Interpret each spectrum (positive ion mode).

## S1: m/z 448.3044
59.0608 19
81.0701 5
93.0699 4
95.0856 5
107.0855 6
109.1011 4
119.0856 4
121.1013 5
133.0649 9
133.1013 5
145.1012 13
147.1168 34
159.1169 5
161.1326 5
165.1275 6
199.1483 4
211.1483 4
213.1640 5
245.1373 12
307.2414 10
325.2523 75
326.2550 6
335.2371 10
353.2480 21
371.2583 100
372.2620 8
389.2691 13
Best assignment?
Likely formula C26H38O5 ([M+NH4]+, ion C26H42NO5+). Likely class: Steroids and steroid derivatives. RT = 3.8 min.
Peak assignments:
  m/z 389.2691 C24H37O4+ (loss of C2H5NO)
  m/z 371.2583 C24H35O3+ (loss of C2H7NO2)
  m/z 353.2480 C24H33O2+ (loss of C2H9NO3)
  m/z 335.2371 C24H31O+
  m/z 325.2523 C23H33O+
  m/z 307.2414 C23H31+
  m/z 245.1373 C12H21O5+
  m/z 213.1640 C16H21+
  m/z 211.1483 C16H19+
  m/z 199.1483 C15H19+
  m/z 165.1275 C11H17O+
  m/z 161.1326 C12H17+
  m/z 159.1169 C12H15+
  m/z 147.1168 C11H15+
  m/z 145.1012 C11H13+
  m/z 133.1013 C10H13+
  m/z 133.0649 C9H9O+
  m/z 121.1013 C9H13+
  m/z 119.0856 C9H11+
  m/z 109.1011 C8H13+
  m/z 107.0855 C8H11+
  m/z 95.0856 C7H11+
  m/z 93.0699 C7H9+
  m/z 81.0701 C6H9+

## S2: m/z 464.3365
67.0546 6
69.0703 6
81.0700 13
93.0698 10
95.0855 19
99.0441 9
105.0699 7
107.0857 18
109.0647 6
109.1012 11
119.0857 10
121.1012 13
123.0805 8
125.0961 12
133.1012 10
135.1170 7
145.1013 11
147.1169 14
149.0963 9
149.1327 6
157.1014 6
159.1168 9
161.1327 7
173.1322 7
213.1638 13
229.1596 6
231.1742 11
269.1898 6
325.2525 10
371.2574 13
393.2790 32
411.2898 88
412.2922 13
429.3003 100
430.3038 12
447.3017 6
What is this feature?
Likely formula C27H42O5 ([M+NH4]+, ion C27H46NO5+). RT = 3.8 min.
Peak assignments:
  m/z 429.3003 C27H41O4+ (loss of H2O + NH3)
  m/z 411.2898 C27H39O3+ (loss of 2 H2O + NH3)
  m/z 393.2790 C27H37O2+ (loss of H9NO3)
  m/z 371.2574 C24H35O3+ (loss of C3H11NO2)
  m/z 231.1742 C16H23O+
  m/z 229.1596 C16H21O+
  m/z 213.1638 C16H21+
  m/z 173.1322 C13H17+
  m/z 161.1327 C12H17+
  m/z 159.1168 C12H15+
  m/z 157.1014 C12H13+
  m/z 149.1327 C11H17+
  m/z 149.0963 C10H13O+
  m/z 147.1169 C11H15+
  m/z 145.1013 C11H13+
  m/z 135.1170 C10H15+
  m/z 133.1012 C10H13+
  m/z 125.0961 C8H13O+
  m/z 123.0805 C8H11O+
  m/z 121.1012 C9H13+
  m/z 119.0857 C9H11+
  m/z 109.1012 C8H13+
  m/z 109.0647 C7H9O+
  m/z 107.0857 C8H11+
  m/z 105.0699 C8H9+
  m/z 99.0441 C5H7O2+
  m/z 95.0855 C7H11+
  m/z 93.0698 C7H9+
  m/z 81.0700 C6H9+
  m/z 69.0703 C5H9+
  m/z 67.0546 C5H7+

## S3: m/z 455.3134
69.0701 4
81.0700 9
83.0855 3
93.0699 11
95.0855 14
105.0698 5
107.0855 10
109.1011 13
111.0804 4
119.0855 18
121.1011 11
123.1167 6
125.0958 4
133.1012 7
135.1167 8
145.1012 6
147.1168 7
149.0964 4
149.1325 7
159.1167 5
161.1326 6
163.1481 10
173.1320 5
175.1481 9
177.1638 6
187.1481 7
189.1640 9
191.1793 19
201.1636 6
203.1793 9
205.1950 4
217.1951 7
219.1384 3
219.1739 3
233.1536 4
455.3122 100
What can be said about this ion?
Level 3: related to the [M+H-H2O]+ ion of 3-O-acetyl-11-hydroxy-beta-boswellic acid, CC(=O)OC1CCC2(C)C(CCC3(C)C2C(O)C=C2C4C(C)C(C)CCC4(C)CCC23C)C1(C)C(=O)O, with -C3H6 (-42.0470 Da). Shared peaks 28, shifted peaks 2. That gives C29H43O4+. The link is tentative. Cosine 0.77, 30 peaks. RT = 3.9 min.
Peak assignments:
  m/z 455.3122 C29H43O4+ (precursor)
  m/z 233.1536 C15H21O2+
  m/z 219.1384 C14H19O2+
  m/z 217.1951 C16H25+
  m/z 205.1950 C15H25+
  m/z 203.1793 C15H23+
  m/z 201.1636 C15H21+
  m/z 191.1793 C14H23+
  m/z 189.1640 C14H21+
  m/z 187.1481 C14H19+
  m/z 175.1481 C13H19+
  m/z 173.1320 C13H17+
  m/z 163.1481 C12H19+
  m/z 161.1326 C12H17+
  m/z 159.1167 C12H15+
  m/z 149.1325 C11H17+
  m/z 147.1168 C11H15+
  m/z 145.1012 C11H13+
  m/z 135.1167 C10H15+
  m/z 133.1012 C10H13+
  m/z 123.1167 C9H15+
  m/z 121.1011 C9H13+
  m/z 119.0855 C9H11+
  m/z 109.1011 C8H13+
  m/z 107.0855 C8H11+
  m/z 105.0698 C8H9+
  m/z 95.0855 C7H11+
  m/z 93.0699 C7H9+
  m/z 81.0700 C6H9+
  m/z 69.0701 C5H9+

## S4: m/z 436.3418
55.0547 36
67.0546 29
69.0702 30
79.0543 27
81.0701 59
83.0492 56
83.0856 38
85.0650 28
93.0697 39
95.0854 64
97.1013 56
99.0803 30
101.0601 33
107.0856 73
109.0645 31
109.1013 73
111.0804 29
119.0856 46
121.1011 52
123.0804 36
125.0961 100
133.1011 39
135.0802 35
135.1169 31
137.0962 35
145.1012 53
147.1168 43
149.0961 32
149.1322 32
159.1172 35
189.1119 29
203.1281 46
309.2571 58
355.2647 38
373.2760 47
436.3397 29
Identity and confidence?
Ion formula C26H46NO4+; adduct and structure open. RT = 3.8 min.
Peak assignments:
  m/z 436.3397 C26H46NO4+ (precursor)
  m/z 355.2647 C24H35O2+ (loss of C2H11NO2)
  m/z 309.2571 C23H33+
  m/z 203.1281 C10H19O4+
  m/z 189.1119 C9H17O4+
  m/z 159.1172 C12H15+
  m/z 149.1322 C11H17+
  m/z 149.0961 C10H13O+
  m/z 147.1168 C11H15+
  m/z 145.1012 C11H13+
  m/z 137.0962 C9H13O+
  m/z 135.1169 C10H15+
  m/z 135.0802 C9H11O+
  m/z 133.1011 C10H13+
  m/z 125.0961 C8H13O+
  m/z 123.0804 C8H11O+
  m/z 121.1011 C9H13+
  m/z 119.0856 C9H11+
  m/z 111.0804 C7H11O+
  m/z 109.1013 C8H13+
  m/z 109.0645 C7H9O+
  m/z 107.0856 C8H11+
  m/z 101.0601 C5H9O2+
  m/z 99.0803 C6H11O+
  m/z 97.1013 C7H13+
  m/z 95.0854 C7H11+
  m/z 93.0697 C7H9+
  m/z 85.0650 C5H9O+
  m/z 83.0856 C6H11+
  m/z 83.0492 C5H7O+
  m/z 81.0701 C6H9+
  m/z 79.0543 C6H7+
  m/z 69.0702 C5H9+
  m/z 67.0546 C5H7+
  m/z 55.0547 C4H7+

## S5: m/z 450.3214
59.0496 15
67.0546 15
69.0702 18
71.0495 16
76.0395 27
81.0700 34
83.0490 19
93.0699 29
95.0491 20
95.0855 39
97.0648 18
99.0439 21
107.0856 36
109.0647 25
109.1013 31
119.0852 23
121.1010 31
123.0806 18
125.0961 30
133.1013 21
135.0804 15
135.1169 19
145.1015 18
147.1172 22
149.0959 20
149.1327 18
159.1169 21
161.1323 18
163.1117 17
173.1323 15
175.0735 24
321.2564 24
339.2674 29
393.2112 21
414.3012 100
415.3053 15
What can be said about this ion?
[M+H]+ of C26H43NO5. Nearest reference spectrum Glycoursodeoxycholic acid, CC(CCC(=O)NCC(=O)O)C1CCC2C3C(O)CC4CC(O)CCC4(C)C3CCC12C; the fit is partial, so an isomer is as likely. Alternative with the same formula: glycodeoxycholic acid (CC(CCC(=O)NCC(=O)O)C1CCC2C3CCC4CC(O)CCC4(C)C3CC(O)C12C). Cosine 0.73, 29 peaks. RT = 3.6 min.
Peak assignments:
  m/z 414.3012 C26H40NO3+ (loss of 2 H2O)
  m/z 339.2674 C24H35O+
  m/z 321.2564 C24H33+
  m/z 173.1323 C13H17+
  m/z 163.1117 C11H15O+
  m/z 161.1323 C12H17+
  m/z 159.1169 C12H15+
  m/z 149.1327 C11H17+
  m/z 147.1172 C11H15+
  m/z 145.1015 C11H13+
  m/z 135.1169 C10H15+
  m/z 133.1013 C10H13+
  m/z 121.1010 C9H13+
  m/z 119.0852 C9H11+
  m/z 109.1013 C8H13+
  m/z 107.0856 C8H11+
  m/z 95.0855 C7H11+
  m/z 93.0699 C7H9+
  m/z 81.0700 C6H9+
  m/z 76.0395 C2H6NO2+
  m/z 69.0702 C5H9+
  m/z 67.0546 C5H7+

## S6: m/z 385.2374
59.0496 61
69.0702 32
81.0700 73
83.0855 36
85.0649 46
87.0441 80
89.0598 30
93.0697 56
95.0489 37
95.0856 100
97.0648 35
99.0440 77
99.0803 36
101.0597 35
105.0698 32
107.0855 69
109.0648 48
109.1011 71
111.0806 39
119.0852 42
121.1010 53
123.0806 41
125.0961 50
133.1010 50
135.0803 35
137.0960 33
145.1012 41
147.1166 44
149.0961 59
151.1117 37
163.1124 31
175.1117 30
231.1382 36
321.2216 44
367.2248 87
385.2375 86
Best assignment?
Ion formula C24H33O4+; adduct and structure open. RT = 3.5 min.
Peak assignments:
  m/z 385.2375 C24H33O4+ (precursor)
  m/z 321.2216 C23H29O+ (loss of CH2O2 + H2O)
  m/z 231.1382 C15H19O2+
  m/z 175.1117 C12H15O+
  m/z 163.1124 C11H15O+
  m/z 151.1117 C10H15O+
  m/z 149.0961 C10H13O+
  m/z 147.1166 C11H15+
  m/z 145.1012 C11H13+
  m/z 137.0960 C9H13O+
  m/z 135.0803 C9H11O+
  m/z 133.1010 C10H13+
  m/z 125.0961 C8H13O+
  m/z 123.0806 C8H11O+
  m/z 121.1010 C9H13+
  m/z 119.0852 C9H11+
  m/z 111.0806 C7H11O+
  m/z 109.1011 C8H13+
  m/z 109.0648 C7H9O+
  m/z 107.0855 C8H11+
  m/z 105.0698 C8H9+
  m/z 101.0597 C5H9O2+
  m/z 99.0803 C6H11O+
  m/z 99.0440 C5H7O2+
  m/z 97.0648 C6H9O+
  m/z 95.0856 C7H11+
  m/z 95.0489 C6H7O+
  m/z 93.0697 C7H9+
  m/z 87.0441 C4H7O2+
  m/z 85.0649 C5H9O+
  m/z 83.0855 C6H11+
  m/z 81.0700 C6H9+
  m/z 69.0702 C5H9+
  m/z 59.0496 C3H7O+

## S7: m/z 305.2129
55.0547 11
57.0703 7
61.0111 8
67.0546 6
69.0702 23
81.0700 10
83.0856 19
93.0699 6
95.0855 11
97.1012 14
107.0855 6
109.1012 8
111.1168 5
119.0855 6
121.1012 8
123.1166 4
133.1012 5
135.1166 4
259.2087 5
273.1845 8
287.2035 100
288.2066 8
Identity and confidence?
Likely formula C16H32O3S ([M+H]+, ion C16H33O3S+). RT = 3.7 min.
Peak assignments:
  m/z 287.2035 C16H31O2S+ (loss of H2O)
  m/z 259.2087 C15H31OS+ (loss of CH2O2)
  m/z 135.1166 C10H15+
  m/z 133.1012 C10H13+
  m/z 123.1166 C9H15+
  m/z 121.1012 C9H13+
  m/z 119.0855 C9H11+
  m/z 111.1168 C8H15+
  m/z 109.1012 C8H13+
  m/z 107.0855 C8H11+
  m/z 97.1012 C7H13+
  m/z 95.0855 C7H11+
  m/z 93.0699 C7H9+
  m/z 83.0856 C6H11+
  m/z 81.0700 C6H9+
  m/z 69.0702 C5H9+
  m/z 67.0546 C5H7+
  m/z 61.0111 C2H5S+
  m/z 57.0703 C4H9+
  m/z 55.0547 C4H7+

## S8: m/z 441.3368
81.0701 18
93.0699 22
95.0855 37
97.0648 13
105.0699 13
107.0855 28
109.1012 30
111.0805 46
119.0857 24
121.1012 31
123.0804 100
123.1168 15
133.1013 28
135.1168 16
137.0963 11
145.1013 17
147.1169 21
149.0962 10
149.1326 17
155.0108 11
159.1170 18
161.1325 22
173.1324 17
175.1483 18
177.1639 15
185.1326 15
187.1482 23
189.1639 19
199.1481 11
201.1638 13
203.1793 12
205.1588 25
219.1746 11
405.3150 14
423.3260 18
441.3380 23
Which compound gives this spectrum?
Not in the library, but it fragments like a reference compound (CC(=CCCC(C)C1CCC2(C)C3=CCC4C(C)(C)C(=O)CCC4(C)C3CCC12C)C(=O)O) offset by -14.0157 = -CH2. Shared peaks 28, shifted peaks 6. So [M+H]+ of C29H44O3. The link is tentative. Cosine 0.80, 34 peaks. RT = 4.2 min.
Peak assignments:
  m/z 441.3380 C29H45O3+ (precursor)
  m/z 423.3260 C29H43O2+ (loss of H2O)
  m/z 205.1588 C14H21O+
  m/z 203.1793 C15H23+
  m/z 201.1638 C15H21+
  m/z 199.1481 C15H19+
  m/z 189.1639 C14H21+
  m/z 187.1482 C14H19+
  m/z 185.1326 C14H17+
  m/z 175.1483 C13H19+
  m/z 173.1324 C13H17+
  m/z 161.1325 C12H17+
  m/z 159.1170 C12H15+
  m/z 149.1326 C11H17+
  m/z 149.0962 C10H13O+
  m/z 147.1169 C11H15+
  m/z 145.1013 C11H13+
  m/z 135.1168 C10H15+
  m/z 133.1013 C10H13+
  m/z 123.1168 C9H15+
  m/z 123.0804 C8H11O+
  m/z 121.1012 C9H13+
  m/z 119.0857 C9H11+
  m/z 111.0805 C7H11O+
  m/z 109.1012 C8H13+
  m/z 107.0855 C8H11+
  m/z 105.0699 C8H9+
  m/z 97.0648 C6H9O+
  m/z 95.0855 C7H11+
  m/z 93.0699 C7H9+
  m/z 81.0701 C6H9+

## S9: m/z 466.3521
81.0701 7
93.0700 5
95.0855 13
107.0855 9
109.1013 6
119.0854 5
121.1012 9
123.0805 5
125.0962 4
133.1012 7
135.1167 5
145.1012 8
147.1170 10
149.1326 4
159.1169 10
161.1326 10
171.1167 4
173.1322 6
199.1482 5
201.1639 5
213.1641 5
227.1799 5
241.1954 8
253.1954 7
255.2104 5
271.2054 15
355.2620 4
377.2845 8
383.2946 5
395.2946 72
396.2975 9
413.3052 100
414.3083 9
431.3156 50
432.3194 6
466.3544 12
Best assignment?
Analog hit: trihydroxycholestanoic acid | CC(CCCC(C)C1CCC2C3C(O)CC4CC(O)CCC4(C)C3CC(O)C12C)C(=O)O | [M+NH4]+ | delta -2.0157 | -H2. 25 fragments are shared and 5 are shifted. Likely C27H44O5, observed as [M+NH4]+. Suggests two fewer hydrogens (one more ring or double bond). The formula is firmer than the structure. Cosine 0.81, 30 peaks. RT = 4.0 min.
Peak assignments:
  m/z 466.3544 C27H48NO5+ (precursor)
  m/z 431.3156 C27H43O4+ (loss of H2O + NH3)
  m/z 413.3052 C27H41O3+ (loss of 2 H2O + NH3)
  m/z 395.2946 C27H39O2+ (loss of H9NO3)
  m/z 377.2845 C27H37O+ (loss of H11NO4)
  m/z 255.2104 C19H27+
  m/z 253.1954 C19H25+
  m/z 241.1954 C18H25+
  m/z 227.1799 C17H23+
  m/z 213.1641 C16H21+
  m/z 201.1639 C15H21+
  m/z 199.1482 C15H19+
  m/z 173.1322 C13H17+
  m/z 171.1167 C13H15+
  m/z 161.1326 C12H17+
  m/z 159.1169 C12H15+
  m/z 147.1170 C11H15+
  m/z 145.1012 C11H13+
  m/z 135.1167 C10H15+
  m/z 133.1012 C10H13+
  m/z 121.1012 C9H13+
  m/z 119.0854 C9H11+
  m/z 109.1013 C8H13+
  m/z 107.0855 C8H11+
  m/z 95.0855 C7H11+
  m/z 93.0700 C7H9+
  m/z 81.0701 C6H9+

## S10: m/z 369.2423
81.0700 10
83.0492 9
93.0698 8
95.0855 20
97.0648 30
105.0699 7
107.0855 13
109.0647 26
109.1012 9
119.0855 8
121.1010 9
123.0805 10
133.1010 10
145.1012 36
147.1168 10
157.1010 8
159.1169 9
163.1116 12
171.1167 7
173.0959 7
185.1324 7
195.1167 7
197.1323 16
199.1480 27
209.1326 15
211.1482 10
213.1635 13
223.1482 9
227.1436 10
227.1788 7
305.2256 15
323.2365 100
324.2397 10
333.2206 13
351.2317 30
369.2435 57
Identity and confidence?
Ion formula C24H33O3+; adduct and structure open. Likely class: Steroids and steroid derivatives. RT = 3.6 min.
Ranked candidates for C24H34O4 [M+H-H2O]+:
  3,12-Dioxochol-4-en-24-oic Acid, CC(CCC(=O)O)C1CCC2C3CCC4=CC(=O)CCC4(C)C3CC(=O)C12C 0.17
  none of these 0.83
Peak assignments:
  m/z 369.2435 C24H33O3+ (precursor)
  m/z 351.2317 C24H31O2+ (loss of H2O)
  m/z 333.2206 C24H29O+ (loss of 2 H2O)
  m/z 323.2365 C23H31O+ (loss of CH2O2)
  m/z 305.2256 C23H29+ (loss of CH2O2 + H2O)
  m/z 227.1788 C17H23+
  m/z 227.1436 C16H19O+
  m/z 223.1482 C17H19+
  m/z 213.1635 C16H21+
  m/z 211.1482 C16H19+
  m/z 209.1326 C16H17+
  m/z 199.1480 C15H19+
  m/z 197.1323 C15H17+
  m/z 195.1167 C15H15+
  m/z 185.1324 C14H17+
  m/z 173.0959 C12H13O+
  m/z 171.1167 C13H15+
  m/z 163.1116 C11H15O+
  m/z 159.1169 C12H15+
  m/z 157.1010 C12H13+
  m/z 147.1168 C11H15+
  m/z 145.1012 C11H13+
  m/z 133.1010 C10H13+
  m/z 123.0805 C8H11O+
  m/z 121.1010 C9H13+
  m/z 119.0855 C9H11+
  m/z 109.1012 C8H13+
  m/z 109.0647 C7H9O+
  m/z 107.0855 C8H11+
  m/z 105.0699 C8H9+
  m/z 97.0648 C6H9O+
  m/z 95.0855 C7H11+
  m/z 93.0698 C7H9+
  m/z 83.0492 C5H7O+
  m/z 81.0700 C6H9+

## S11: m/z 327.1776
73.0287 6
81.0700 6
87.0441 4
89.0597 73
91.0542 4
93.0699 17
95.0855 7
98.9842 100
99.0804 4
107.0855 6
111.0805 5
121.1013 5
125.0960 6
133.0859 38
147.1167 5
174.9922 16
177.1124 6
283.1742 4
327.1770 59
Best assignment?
Likely formula C15H28O6 ([M+Na]+, ion C15H28NaO6+). Likely class: Fatty Acyls. Another ion of the same compound would help confirm this. RT = 3.7 min.
Peak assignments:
  m/z 327.1770 C15H28NaO6+ (precursor)
  m/z 177.1124 C8H17O4+
  m/z 147.1167 C11H15+
  m/z 133.0859 C6H13O3+
  m/z 125.0960 C8H13O+
  m/z 121.1013 C9H13+
  m/z 111.0805 C7H11O+
  m/z 107.0855 C8H11+
  m/z 99.0804 C6H11O+
  m/z 95.0855 C7H11+
  m/z 93.0699 C7H9+
  m/z 91.0542 C7H7+
  m/z 89.0597 C4H9O2+
  m/z 87.0441 C4H7O2+
  m/z 81.0700 C6H9+
  m/z 73.0287 C3H5O2+

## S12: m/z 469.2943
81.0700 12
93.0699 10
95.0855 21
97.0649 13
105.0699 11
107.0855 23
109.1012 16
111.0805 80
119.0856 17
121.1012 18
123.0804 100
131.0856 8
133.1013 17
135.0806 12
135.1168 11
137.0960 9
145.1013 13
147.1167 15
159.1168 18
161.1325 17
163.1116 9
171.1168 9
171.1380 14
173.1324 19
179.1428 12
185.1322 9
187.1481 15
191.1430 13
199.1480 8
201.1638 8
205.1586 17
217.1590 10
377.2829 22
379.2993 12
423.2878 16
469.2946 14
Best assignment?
Ion formula C29H41O5+; adduct and structure open. RT = 3.7 min.
Peak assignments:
  m/z 469.2946 C29H41O5+ (precursor)
  m/z 423.2878 C28H39O3+ (loss of CH2O2)
  m/z 379.2993 C27H39O+ (loss of C2H2O4)
  m/z 377.2829 C27H37O+ (loss of C2H4O4)
  m/z 217.1590 C15H21O+
  m/z 205.1586 C14H21O+
  m/z 201.1638 C15H21+
  m/z 199.1480 C15H19+
  m/z 191.1430 C13H19O+
  m/z 187.1481 C14H19+
  m/z 185.1322 C14H17+
  m/z 179.1428 C12H19O+
  m/z 173.1324 C13H17+
  m/z 171.1380 C10H19O2+
  m/z 171.1168 C13H15+
  m/z 163.1116 C11H15O+
  m/z 161.1325 C12H17+
  m/z 159.1168 C12H15+
  m/z 147.1167 C11H15+
  m/z 145.1013 C11H13+
  m/z 137.0960 C9H13O+
  m/z 135.1168 C10H15+
  m/z 135.0806 C9H11O+
  m/z 133.1013 C10H13+
  m/z 131.0856 C10H11+
  m/z 123.0804 C8H11O+
  m/z 121.1012 C9H13+
  m/z 119.0856 C9H11+
  m/z 111.0805 C7H11O+
  m/z 109.1012 C8H13+
  m/z 107.0855 C8H11+
  m/z 105.0699 C8H9+
  m/z 97.0649 C6H9O+
  m/z 95.0855 C7H11+
  m/z 93.0699 C7H9+
  m/z 81.0700 C6H9+

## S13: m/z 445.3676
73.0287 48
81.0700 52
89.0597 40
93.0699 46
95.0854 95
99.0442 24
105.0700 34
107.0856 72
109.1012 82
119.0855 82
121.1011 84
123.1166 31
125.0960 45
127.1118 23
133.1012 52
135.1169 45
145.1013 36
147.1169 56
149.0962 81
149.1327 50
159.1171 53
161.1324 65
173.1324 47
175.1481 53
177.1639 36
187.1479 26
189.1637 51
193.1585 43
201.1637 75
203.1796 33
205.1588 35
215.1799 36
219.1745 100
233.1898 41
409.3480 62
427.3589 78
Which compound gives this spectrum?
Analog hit: Dipterocarpol | CC(C)=CCCC(C)(O)C1CCC2(C)C1CCC1C3(C)CCC(=O)C(C)(C)C3CCC12C | [M+H]+ | delta +1.9793 | +O -CH2. 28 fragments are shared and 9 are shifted. That gives C29H48O3 ([M+H]+). The formula is firmer than the structure. RT = 4.1 min.
Peak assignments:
  m/z 427.3589 C29H47O2+ (loss of H2O)
  m/z 409.3480 C29H45O+ (loss of 2 H2O)
  m/z 233.1898 C16H25O+
  m/z 219.1745 C15H23O+
  m/z 215.1799 C16H23+
  m/z 205.1588 C14H21O+
  m/z 203.1796 C15H23+
  m/z 201.1637 C15H21+
  m/z 193.1585 C13H21O+
  m/z 189.1637 C14H21+
  m/z 187.1479 C14H19+
  m/z 177.1639 C13H21+
  m/z 175.1481 C13H19+
  m/z 173.1324 C13H17+
  m/z 161.1324 C12H17+
  m/z 159.1171 C12H15+
  m/z 149.1327 C11H17+
  m/z 149.0962 C10H13O+
  m/z 147.1169 C11H15+
  m/z 145.1013 C11H13+
  m/z 135.1169 C10H15+
  m/z 133.1012 C10H13+
  m/z 127.1118 C8H15O+
  m/z 125.0960 C8H13O+
  m/z 123.1166 C9H15+
  m/z 121.1011 C9H13+
  m/z 119.0855 C9H11+
  m/z 109.1012 C8H13+
  m/z 107.0856 C8H11+
  m/z 105.0700 C8H9+
  m/z 95.0854 C7H11+
  m/z 93.0699 C7H9+
  m/z 81.0700 C6H9+
  m/z 73.0287 C3H5O2+

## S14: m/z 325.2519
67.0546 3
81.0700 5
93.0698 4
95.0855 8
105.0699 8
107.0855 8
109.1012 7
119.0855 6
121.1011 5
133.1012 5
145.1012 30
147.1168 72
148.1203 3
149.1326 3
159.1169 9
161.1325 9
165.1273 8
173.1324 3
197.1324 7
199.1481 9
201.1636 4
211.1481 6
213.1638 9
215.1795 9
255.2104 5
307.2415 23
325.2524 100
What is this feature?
Ion formula C23H33O+; adduct and structure open. RT = 3.8 min.
Peak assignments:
  m/z 325.2524 C23H33O+ (precursor)
  m/z 307.2415 C23H31+ (loss of H2O)
  m/z 255.2104 C19H27+ (loss of C4H6O)
  m/z 215.1795 C16H23+
  m/z 213.1638 C16H21+
  m/z 211.1481 C16H19+
  m/z 201.1636 C15H21+
  m/z 199.1481 C15H19+
  m/z 197.1324 C15H17+
  m/z 173.1324 C13H17+
  m/z 165.1273 C11H17O+
  m/z 161.1325 C12H17+
  m/z 159.1169 C12H15+
  m/z 149.1326 C11H17+
  m/z 147.1168 C11H15+
  m/z 145.1012 C11H13+
  m/z 133.1012 C10H13+
  m/z 121.1011 C9H13+
  m/z 119.0855 C9H11+
  m/z 109.1012 C8H13+
  m/z 107.0855 C8H11+
  m/z 105.0699 C8H9+
  m/z 95.0855 C7H11+
  m/z 93.0698 C7H9+
  m/z 81.0700 C6H9+
  m/z 67.0546 C5H7+

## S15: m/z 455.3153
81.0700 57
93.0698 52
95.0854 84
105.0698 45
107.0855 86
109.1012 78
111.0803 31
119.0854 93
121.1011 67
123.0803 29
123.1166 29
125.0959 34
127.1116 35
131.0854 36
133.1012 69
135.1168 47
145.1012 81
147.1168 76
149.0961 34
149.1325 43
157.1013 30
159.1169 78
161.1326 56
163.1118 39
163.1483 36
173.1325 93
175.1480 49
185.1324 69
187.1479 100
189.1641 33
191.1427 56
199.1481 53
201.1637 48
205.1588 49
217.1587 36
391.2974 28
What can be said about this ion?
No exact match. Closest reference: enoxolone, CC1(C(=O)O)CCC2(C)CCC3(C)C(=CC(=O)C4C5(C)CCC(O)C(C)(C)C5CCC43C)C2C1 ([M+H-H2O]+ 453.3363), shifted by +1.9793 (+O -CH2). (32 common, 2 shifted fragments) Ion formula C29H43O4+. The scaffold is a hypothesis. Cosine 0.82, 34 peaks. RT = 3.5 min.
Peak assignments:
  m/z 217.1587 C15H21O+
  m/z 201.1637 C15H21+
  m/z 199.1481 C15H19+
  m/z 191.1427 C13H19O+
  m/z 189.1641 C14H21+
  m/z 187.1479 C14H19+
  m/z 185.1324 C14H17+
  m/z 175.1480 C13H19+
  m/z 173.1325 C13H17+
  m/z 163.1483 C12H19+
  m/z 163.1118 C11H15O+
  m/z 161.1326 C12H17+
  m/z 159.1169 C12H15+
  m/z 157.1013 C12H13+
  m/z 149.1325 C11H17+
  m/z 149.0961 C10H13O+
  m/z 147.1168 C11H15+
  m/z 145.1012 C11H13+
  m/z 135.1168 C10H15+
  m/z 133.1012 C10H13+
  m/z 131.0854 C10H11+
  m/z 125.0959 C8H13O+
  m/z 123.1166 C9H15+
  m/z 123.0803 C8H11O+
  m/z 121.1011 C9H13+
  m/z 119.0854 C9H11+
  m/z 111.0803 C7H11O+
  m/z 109.1012 C8H13+
  m/z 107.0855 C8H11+
  m/z 105.0698 C8H9+
  m/z 95.0854 C7H11+
  m/z 93.0698 C7H9+
  m/z 81.0700 C6H9+

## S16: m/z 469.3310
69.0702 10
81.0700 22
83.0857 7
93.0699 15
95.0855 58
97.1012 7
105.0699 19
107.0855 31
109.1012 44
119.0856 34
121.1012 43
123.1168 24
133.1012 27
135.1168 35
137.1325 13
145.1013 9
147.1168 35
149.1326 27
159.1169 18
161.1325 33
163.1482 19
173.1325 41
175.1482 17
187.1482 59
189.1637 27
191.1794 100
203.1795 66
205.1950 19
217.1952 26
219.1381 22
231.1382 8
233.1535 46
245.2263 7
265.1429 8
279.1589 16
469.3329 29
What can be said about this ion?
Level 3: related to the [M+H-H2O]+ ion of 3-O-acetyl-11-hydroxy-beta-boswellic acid, CC(=O)OC1CCC2(C)C(CCC3(C)C2C(O)C=C2C4C(C)C(C)CCC4(C)CCC23C)C1(C)C(=O)O, with -C2H4 (-28.0313 Da). (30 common, 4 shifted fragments) Ion formula C30H45O4+. The link is tentative. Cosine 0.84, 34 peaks. RT = 3.7 min.
Peak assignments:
  m/z 469.3329 C30H45O4+ (precursor)
  m/z 245.2263 C18H29+
  m/z 233.1535 C15H21O2+
  m/z 231.1382 C15H19O2+
  m/z 219.1381 C14H19O2+
  m/z 217.1952 C16H25+
  m/z 205.1950 C15H25+
  m/z 203.1795 C15H23+
  m/z 191.1794 C14H23+
  m/z 189.1637 C14H21+
  m/z 187.1482 C14H19+
  m/z 175.1482 C13H19+
  m/z 173.1325 C13H17+
  m/z 163.1482 C12H19+
  m/z 161.1325 C12H17+
  m/z 159.1169 C12H15+
  m/z 149.1326 C11H17+
  m/z 147.1168 C11H15+
  m/z 145.1013 C11H13+
  m/z 137.1325 C10H17+
  m/z 135.1168 C10H15+
  m/z 133.1012 C10H13+
  m/z 123.1168 C9H15+
  m/z 121.1012 C9H13+
  m/z 119.0856 C9H11+
  m/z 109.1012 C8H13+
  m/z 107.0855 C8H11+
  m/z 105.0699 C8H9+
  m/z 95.0855 C7H11+
  m/z 93.0699 C7H9+
  m/z 83.0857 C6H11+
  m/z 81.0700 C6H9+

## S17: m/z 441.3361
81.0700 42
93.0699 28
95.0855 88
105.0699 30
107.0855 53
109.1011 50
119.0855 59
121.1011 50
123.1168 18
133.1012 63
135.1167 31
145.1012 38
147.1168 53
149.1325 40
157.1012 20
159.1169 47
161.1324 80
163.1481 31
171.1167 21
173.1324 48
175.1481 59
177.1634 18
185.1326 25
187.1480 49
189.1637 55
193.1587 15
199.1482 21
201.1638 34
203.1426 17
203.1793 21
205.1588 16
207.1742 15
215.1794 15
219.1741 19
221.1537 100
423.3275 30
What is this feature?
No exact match. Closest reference: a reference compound, CC(=CCCC(C)C1CCC2(C)C3=CCC4C(C)(C)C(=O)CCC4(C)C3CCC12C)C(=O)O ([M+H]+ 455.3520), shifted by -14.0157 (-CH2). (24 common, 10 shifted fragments) Likely C29H44O3, observed as [M+H]+. Suggests one CH2 fewer (demethylated form or lower homolog). Treat the relationship as a lead only. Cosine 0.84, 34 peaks. RT = 3.7 min.
Peak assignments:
  m/z 423.3275 C29H43O2+ (loss of H2O)
  m/z 221.1537 C14H21O2+
  m/z 215.1794 C16H23+
  m/z 207.1742 C14H23O+
  m/z 205.1588 C14H21O+
  m/z 203.1793 C15H23+
  m/z 201.1638 C15H21+
  m/z 199.1482 C15H19+
  m/z 193.1587 C13H21O+
  m/z 189.1637 C14H21+
  m/z 187.1480 C14H19+
  m/z 185.1326 C14H17+
  m/z 175.1481 C13H19+
  m/z 173.1324 C13H17+
  m/z 171.1167 C13H15+
  m/z 163.1481 C12H19+
  m/z 161.1324 C12H17+
  m/z 159.1169 C12H15+
  m/z 157.1012 C12H13+
  m/z 149.1325 C11H17+
  m/z 147.1168 C11H15+
  m/z 145.1012 C11H13+
  m/z 135.1167 C10H15+
  m/z 133.1012 C10H13+
  m/z 123.1168 C9H15+
  m/z 121.1011 C9H13+
  m/z 119.0855 C9H11+
  m/z 109.1011 C8H13+
  m/z 107.0855 C8H11+
  m/z 105.0699 C8H9+
  m/z 95.0855 C7H11+
  m/z 93.0699 C7H9+
  m/z 81.0700 C6H9+

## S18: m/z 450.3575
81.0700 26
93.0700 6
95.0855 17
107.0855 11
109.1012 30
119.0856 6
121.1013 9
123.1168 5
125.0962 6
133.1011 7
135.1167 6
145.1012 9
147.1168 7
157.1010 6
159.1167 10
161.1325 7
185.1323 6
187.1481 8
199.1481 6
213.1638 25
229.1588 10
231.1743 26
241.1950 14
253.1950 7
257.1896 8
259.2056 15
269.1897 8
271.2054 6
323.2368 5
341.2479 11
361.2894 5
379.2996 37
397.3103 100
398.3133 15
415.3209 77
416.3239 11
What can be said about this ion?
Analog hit: trihydroxycholestanoic acid | CC(CCCC(C)C1CCC2C3C(O)CC4CC(O)CCC4(C)C3CC(O)C12C)C(=O)O | [M+NH4]+ | delta -18.0106 | -H2O. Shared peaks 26, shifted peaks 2. Ion formula C27H48NO4+. Treat the relationship as a lead only. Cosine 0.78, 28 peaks. RT = 3.9 min.
Peak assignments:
  m/z 415.3209 C27H43O3+ (loss of H2O + NH3)
  m/z 397.3103 C27H41O2+ (loss of 2 H2O + NH3)
  m/z 379.2996 C27H39O+ (loss of H9NO3)
  m/z 361.2894 C27H37+ (loss of H11NO4)
  m/z 241.1950 C18H25+
  m/z 213.1638 C16H21+
  m/z 199.1481 C15H19+
  m/z 187.1481 C14H19+
  m/z 185.1323 C14H17+
  m/z 161.1325 C12H17+
  m/z 159.1167 C12H15+
  m/z 157.1010 C12H13+
  m/z 147.1168 C11H15+
  m/z 145.1012 C11H13+
  m/z 135.1167 C10H15+
  m/z 133.1011 C10H13+
  m/z 123.1168 C9H15+
  m/z 121.1013 C9H13+
  m/z 119.0856 C9H11+
  m/z 109.1012 C8H13+
  m/z 107.0855 C8H11+
  m/z 95.0855 C7H11+
  m/z 93.0700 C7H9+
  m/z 81.0700 C6H9+

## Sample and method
Source given for the study: environmental samples
Mass spectrometer: Q Exactive
Preparation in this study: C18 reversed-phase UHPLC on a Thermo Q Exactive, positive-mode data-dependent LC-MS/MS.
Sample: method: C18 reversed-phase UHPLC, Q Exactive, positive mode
Study: EMP 500 Metabolomics
Accession: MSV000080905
